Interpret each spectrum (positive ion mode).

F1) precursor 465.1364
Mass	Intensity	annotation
167.0321	1
185.0426	1
201.0522	2	C10H10NaO3+
216.0759	16	C11H13NaO3+•
217.0838	16	C11H14NaO3+
227.0531	3	C8H12NaO6+
271.0428	4	C9H12NaO8+
303.0499	2
379.1367	8	C17H24NaO8+ (C3H2O3 lost)
403.1365	1
421.1470	47	C19H26NaO9+ (CO2 lost)
465.1367	100	C20H26NaO11+ (precursor)
-> C20H26NaO11+; most likely C20H26O11 as [M+Na]+. No structure assigned. Observed at 599 s.
Ranked candidates for C20H26O11 [M+Na]+: CC=Cc1cc(OC)c(OC2OC(COC(=O)CC(=O)O)C(O)C(O)C2O)c(OC)c1 (in silico) (18%); other (82%)

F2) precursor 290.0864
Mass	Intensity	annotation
73.0286	3
81.0336	2
84.0445	100	C4H6NO+
85.0285	19	C4H5O2+
87.0077	6	C3H3O3+
103.0390	18	C4H7O3+
105.0183	4
109.0284	3
126.0549	24	C6H8NO2+
127.0389	3
129.0182	8	C5H5O4+
147.0288	5	C5H7O5+
168.0656	6	C8H10NO3+
186.0762	4
189.0394	7	C7H9O6+
204.0866	3
272.0758	4
290.0864	14	C11H16NO8+ (precursor)
-> The ion is C11H16NO8+. Observed at 600 s.

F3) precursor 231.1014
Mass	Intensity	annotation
81.0336	35	C5H5O+
85.0285	21	C4H5O2+
87.0077	20	C3H3O3+
97.0284	57	C5H5O2+
99.0440	14	C5H7O2+
105.0182	8
109.0284	24	C6H5O2+
127.0389	27	C6H7O3+
147.0439	8	C9H7O2+ (C5H8O lost)
160.0520	9
161.0597	59	C10H9O2+ (C4H6O lost)
162.0675	14	C10H10O2+•
171.0805	12	C12H11O+ (C2H4O2 lost)
175.0754	23	C11H11O2+ (C3H4O lost)
189.0547	7	C11H9O3+ (C3H6 lost)
190.0624	100	C11H10O3+•
199.0753	8	C13H11O2+ (CH4O lost)
231.1014	31	C14H15O3+ (precursor)
-> The ion is C14H15O3+. Observed at 601 s.

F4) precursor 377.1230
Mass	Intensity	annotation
158.0727	12	C11H10O+•
161.0598	17	C10H9O2+
167.0855	10	C13H11+
169.0646	10	C12H9O+
175.0755	17	C11H11O2+
177.0912	12	C11H13O2+
186.0677	10	C12H10O2+•
187.0754	37	C12H11O2+
188.0468	9
195.0806	17	C14H11O+
201.0910	100	C13H13O2+
213.0911	10	C14H13O2+
214.0624	14	C13H10O3+•
227.1068	51	C15H15O2+
229.0862	19	C14H13O3+
232.0730	27	C13H12O4+•
255.1014	37	C16H15O3+
273.1118	93	C16H17O4+
-> C19H21O8+; most likely C19H20O8 as [M+H]+. No structure assigned. Observed at 602 s.

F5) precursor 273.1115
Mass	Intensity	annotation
85.0285	24	C4H5O2+
107.0855	16	C8H11+
161.0598	15	C10H9O2+
163.1118	12
167.0853	14	C13H11+
169.0647	13	C12H9O+
175.0751	11	C11H11O2+ (C5H6O2 lost)
187.0754	22	C12H11O2+ (C4H6O2 lost)
195.0805	20	C14H11O+ (C2H6O3 lost)
201.0910	63	C13H13O2+ (C3H4O2 lost)
213.0910	12	C14H13O2+ (C2H4O2 lost)
214.0626	13	C13H10O3+•
217.0499	18	C12H9O4+ (C4H8 lost)
227.1069	21	C15H15O2+ (CH2O2 lost)
229.0860	20	C14H13O3+ (C2H4O lost)
232.0731	42	C13H12O4+•
255.1013	26	C16H15O3+ (H2O lost)
273.1119	100	C16H17O4+ (precursor)
-> The ion is C16H17O4+. Observed at 602 s.

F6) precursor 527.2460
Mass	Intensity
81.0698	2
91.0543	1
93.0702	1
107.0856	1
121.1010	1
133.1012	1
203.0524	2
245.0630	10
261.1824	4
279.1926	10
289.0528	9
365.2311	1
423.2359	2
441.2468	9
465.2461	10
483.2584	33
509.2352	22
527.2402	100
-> No annotation. Observed at 602 s.

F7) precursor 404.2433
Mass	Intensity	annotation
91.0542	54	C7H7+
95.0491	76	C6H7O+
105.0699	37	C8H9+
107.0492	32	C7H7O+
109.0649	30	C7H9O+
120.0808	100	C8H10N+
129.0698	38	C10H9+
131.0856	29	C10H11+
133.1011	62	C10H13+
135.0804	41	C9H11O+
147.1168	29	C11H15+
149.0961	38	C10H13O+
151.1117	61	C10H15O+
166.0863	44	C9H12NO2+
175.1118	62	C12H15O+
193.1223	82	C12H17O2+
358.2379	69	C22H32NO3+ (CH2O2 lost)
404.2442	46	C23H34NO5+ (precursor)
-> C23H34NO5+; most likely C23H33NO5 as [M+H]+. No structure assigned. Observed at 604 s.
Ranked candidates for C23H33NO5 [M+H]+: CCOC(=O)C(Cc1ccccc1)NC(=O)CC1CCC(=O)C1CCCCCO (in silico) (8%); CCOC(=O)CCCCCCC1C(=O)CCC1NC(Cc1ccccc1)C(=O)O (in silico) (5%); CCOC(=O)CC1CCC(=O)C1CCCCCOC(=O)C(N)Cc1ccccc1 (in silico) (3%); other (84%)

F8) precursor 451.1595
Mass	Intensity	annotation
79.0544	7	C6H7+
97.0648	58	C6H9O+
147.0441	6	C9H7O2+
159.0441	5	C10H7O2+
161.0233	14	C9H5O3+
163.0390	32	C9H7O3+
173.0233	23
189.0545	6	C11H9O3+
189.0907	5	C12H13O2+
195.0806	7	C14H11O+
207.0289	19	C10H7O5+
213.0911	11	C14H13O2+
215.0703	48	C13H11O3+
231.1018	6	C14H15O3+
237.0282	4
241.0858	8	C15H13O3+
259.0962	100	C15H15O4+
447.3465	6
-> C22H27O10+; most likely C22H26O10 as [M+H]+. No structure assigned. Observed at 606 s.

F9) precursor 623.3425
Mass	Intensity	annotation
79.0544	23	C6H7+
81.0700	33	C6H9+
85.0285	24	C4H5O2+
91.0542	36	C7H7+
93.0699	30	C7H9+
95.0855	24	C7H11+
105.0699	29	C8H9+
117.0698	30	C9H9+
129.0698	35	C10H9+
131.0855	43	C10H11+
143.0856	32	C11H11+
155.0855	28	C12H11+
157.1011	22	C12H13+
333.2213	23	C24H29O+
351.2319	63	C24H31O2+
369.2425	42	C24H33O3+
443.2791	100	C27H39O5+
461.2895	54	C27H41O6+
-> The ion is C33H51O11+. Observed at 609 s.

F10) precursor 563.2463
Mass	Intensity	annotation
81.0700	2	C6H9+
93.0700	2	C7H9+
107.0856	2	C8H11+
109.1010	2	C8H13+
133.1011	2	C10H13+
139.0390	2	C7H7O3+
173.0242	2
215.0708	3	C13H11O3+
271.0417	3	C9H12NaO8+
289.0529	4	C9H14NaO9+
297.1817	3	C18H26NaO2+
315.1927	5	C18H28NaO3+
459.2366	2
477.2457	8	C24H38NaO8+ (C3H2O3 lost)
501.2455	7	C26H38NaO8+ (CH2O3 lost)
519.2560	36	C26H40NaO9+ (CO2 lost)
545.2355	12	C27H38NaO10+ (H2O lost)
563.2463	100	C27H40NaO11+ (precursor)
-> C27H40NaO11+; most likely C27H40O11 as [M+Na]+. No structure assigned. Observed at 610 s.

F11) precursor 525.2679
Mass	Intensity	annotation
81.0336	20	C5H5O+
85.0285	25	C4H5O2+
85.0648	72	C5H9O+
95.0855	22	C7H11+
99.0804	91	C6H11O+
105.0698	18	C8H9+
109.0284	20	C6H5O2+
119.0855	24	C9H11+
121.1011	36	C9H13+
125.0960	20	C8H13O+
127.0389	30	C6H7O3+
133.1011	18	C10H13+
147.1168	41	C11H15+
165.1274	22	C11H17O+
179.1430	21	C12H19O+
201.1636	16	C15H21+
259.2054	100	C18H27O+
525.2739	47	C27H41O10+ (precursor)
-> The ion is C27H41O10+. Observed at 610 s.

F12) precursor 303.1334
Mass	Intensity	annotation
95.0855	6	C7H11+
105.0699	12	C8H9+
119.0855	10	C9H11+
133.1013	6	C10H13+
137.0233	7	C7H5O3+
138.0549	23	C7H8NO2+
138.0911	8	C8H12NO+
147.1167	7	C11H15+
153.0182	8	C7H5O4+
166.0500	35	C8H8NO3+
229.0496	11	C13H9O4+ (C3H10N2 lost)
257.0448	6
257.1281	14	C15H17N2O2+ (CH2O2 lost)
272.1151	15	C15H16N2O3+•
274.0941	12	C14H14N2O4+•
275.1381	10	C15H19N2O3+ (CO lost)
285.1228	18	C16H17N2O3+ (H2O lost)
303.1328	100	C16H19N2O4+ (precursor)
-> C16H19N2O4+; most likely C16H18N2O4 as [M+H]+. No structure assigned. Observed at 610 s.

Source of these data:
Source: Solanum lycopersicum
Acquired on: Q Exactive
Preparation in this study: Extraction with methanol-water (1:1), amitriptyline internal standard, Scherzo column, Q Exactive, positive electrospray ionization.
Extract: methanol-water (1:1)
Method: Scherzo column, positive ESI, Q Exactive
Material: Leaves
Data set: Tomato Endophyte Positive Mode
Repository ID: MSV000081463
